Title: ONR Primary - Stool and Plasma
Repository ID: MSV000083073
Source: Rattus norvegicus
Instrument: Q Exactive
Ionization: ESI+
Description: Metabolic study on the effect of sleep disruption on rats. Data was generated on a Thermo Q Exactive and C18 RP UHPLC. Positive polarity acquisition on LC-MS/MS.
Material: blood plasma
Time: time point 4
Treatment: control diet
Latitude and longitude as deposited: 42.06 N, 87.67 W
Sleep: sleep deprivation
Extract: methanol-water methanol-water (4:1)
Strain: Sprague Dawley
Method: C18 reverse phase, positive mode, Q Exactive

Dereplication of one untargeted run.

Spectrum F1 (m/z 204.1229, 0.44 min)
85.029(100) (C4H5O2+ (C5H13NO2 lost))
204.123(39) (C9H18NO4+ precursor)
60.082(17) (C3H10N+ (C6H8O4 lost))
145.050(15) (C6H9O4+ (C3H9N lost))
Annotation: Composition C9H18NO4+; not identified further.

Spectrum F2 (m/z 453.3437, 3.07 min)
453.344(100) (C24H45N4O4+ precursor)
209.165(41) (C12H21N2O+)
100.113(41) (C6H14N+)
210.149(35) (C12H20NO2+)
435.333(34) (C24H43N4O3+ (H2O lost))
336.228(11) (C18H30N3O3+ (C6H15NO lost))
226.191(10)
182.154(10) (C11H20NO+)
139.087(7) (C7H11N2O+)
326.281(7) (C18H36N3O2+ (C6H9NO2 lost))
83.086(5) (C6H11+)
128.071(5) (C6H10NO2+)
436.337(4)
100.076(3) (C5H10NO+)
127.087(3) (C6H11N2O+)
176.000(2)
111.045(2) (C6H7O2+)
227.174(2)
Annotation: Composition C24H45N4O4+; not identified further.

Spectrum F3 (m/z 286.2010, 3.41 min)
85.029(100) (C4H5O2+)
286.201(40) (C15H28NO4+ precursor)
227.128(15) (C12H19O4+ (C3H9N lost))
60.082(12) (C3H10N+)
97.102(6) (C7H13+ (C8H15NO4 lost))
236.133(6)
202.215(5)
86.066(5)
198.819(5)
61.940(4)
Annotation: [M+H]+ of CAR 8:1, C15H27NO4 (rule-based lipid annotation).

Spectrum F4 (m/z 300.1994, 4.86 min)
163.148(100) (C12H19+ (C4H11NO2S lost))
93.071(39) (C7H9+)
107.086(26) (C8H11+ (C8H19NO2S lost))
79.055(25) (C6H7+)
121.102(25) (C9H13+ (C7H17NO2S lost))
283.172(24)
81.070(19) (C6H9+)
67.055(17) (C5H7+)
69.071(15) (C5H9+)
139.075(14) (C8H11O2+ (C8H19NS lost))
205.159(13) (C14H21O+ (C2H9NOS lost))
121.065(13) (C8H9O+ (C8H21NOS lost))
187.148(12) (C14H19+ (C2H11NO2S lost))
135.081(12) (C9H11O+ (C7H19NOS lost))
95.086(12) (C7H11+)
161.132(11) (C12H17+ (C4H13NO2S lost))
125.060(11) (C7H9O2+ (C9H21NS lost))
109.102(10) (C8H13+ (C8H17NO2S lost))
Annotation: Composition C16H30NO2S+; not identified further.

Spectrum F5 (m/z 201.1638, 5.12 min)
201.163(100) (C15H21+ precursor)
145.101(24) (C11H13+ (C4H8 lost))
119.086(16) (C9H11+ (C6H10 lost))
121.101(14) (C9H13+ (C6H8 lost))
159.117(14) (C12H15+ (C3H6 lost))
133.101(11) (C10H13+ (C5H8 lost))
105.070(10) (C8H9+ (C7H12 lost))
131.974(10)
131.085(9) (C10H11+ (C5H10 lost))
155.974(8)
189.929(8)
91.117(7)
61.003(6)
Annotation: Composition C15H21+; not identified further.

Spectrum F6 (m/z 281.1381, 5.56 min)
135.080(100) (C9H11O+ (C6H10O4 lost))
107.086(43) (C8H11+ (C7H10O5 lost))
69.034(30) (C4H5O+)
111.044(15) (C6H7O2+ (C9H14O3 lost))
57.034(15) (C3H5O+)
129.055(14) (C6H9O3+ (C9H12O2 lost))
91.040(12) (C3H7O3+ (C12H14O2 lost))
85.029(12) (C4H5O2+ (C11H16O3 lost))
82.945(11)
83.050(8) (C5H7O+ (C10H14O4 lost))
109.934(6)
131.971(5)
Annotation: Composition C15H21O5+; not identified further.
Chance of each structure for C15H22O6 [M+H-H2O]+: 27% Cc1ccc(C2OC(CO)C(O)C(C(O)CO)O2)cc1C; 9% Cc1ccc(C2OCC(O)C(C(O)C(O)CO)O2)cc1C; 7% Cc1ccc(C2OCC(O)C(C(O)C(O)CO)O2)c(C)c1; 57% other

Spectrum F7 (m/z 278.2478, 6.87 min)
81.071(100) (C6H9+ (C12H23NO lost))
95.086(90) (C7H11+ (C11H21NO lost))
261.221(85)
278.247(78) (C18H32NO+ precursor)
109.102(55) (C8H13+ (C10H19NO lost))
67.055(53) (C5H7+)
123.117(44) (C9H15+ (C9H17NO lost))
80.948(41)
243.210(36) (C18H27+ (H2O + NH3 lost))
121.102(35) (C9H13+ (C9H19NO lost))
93.071(28) (C7H9+ (C11H23NO lost))
149.133(27) (C11H17+ (C7H15NO lost))
135.117(26) (C10H15+ (C8H17NO lost))
107.086(25) (C8H11+ (C10H21NO lost))
133.101(18) (C10H13+ (C8H19NO lost))
177.164(18) (C13H21+ (C5H11NO lost))
79.055(17) (C6H7+ (C12H25NO lost))
163.148(17) (C12H19+ (C6H13NO lost))
Annotation: Composition C18H32NO+; not identified further.

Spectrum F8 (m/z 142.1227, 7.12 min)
97.102(100) (C7H13+ (CH3NO lost))
83.086(84) (C6H11+ (C2H5NO lost))
142.123(84) (C8H16NO+ precursor)
125.096(61) (C8H13O+ (NH3 lost))
55.055(46) (C4H7+ (C4H9NO lost))
118.968(38)
88.024(27)
79.018(26)
86.061(18) (C4H8NO+ (C4H8 lost))
100.113(17) (C6H14N+ (C2H2O lost))
113.964(16)
57.071(15) (C4H9+ (C4H7NO lost))
107.086(13) (C8H11+ (H2O + NH3 lost))
69.034(11) (C4H5O+ (C4H11N lost))
72.938(8)
100.076(8) (C5H10NO+ (C3H6 lost))
69.071(7) (C5H9+ (C3H7NO lost))
81.071(7) (C6H9+ (C2H7NO lost))
Annotation: Composition C8H16NO+; not identified further.

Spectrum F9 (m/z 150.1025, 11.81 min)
150.103(100) (C8H12N3+ precursor)
109.076(19) (C6H9N2+ (C2H3N lost))
133.076(15) (C8H9N2+ (NH3 lost))
110.084(14)
134.071(9) (C7H8N3+ (CH4 lost))
122.097(8)
110.060(6)
123.092(5) (C7H11N2+ (HCN lost))
110.072(3) (C5H8N3+ (C3H4 lost))
93.045(3) (C5H5N2+ (C3H7N lost))
69.045(2) (C3H5N2+ (C5H7N lost))
68.050(2) (C4H6N+ (C4H6N2 lost))
83.061(2) (C4H7N2+ (C4H5N lost))
107.073(2)
108.081(2) (C7H10N+ (CH2N2 lost))
107.061(2) (C6H7N2+ (C2H5N lost))
110.096(2)
108.904(2)
Annotation: Composition C8H12N3+; not identified further.
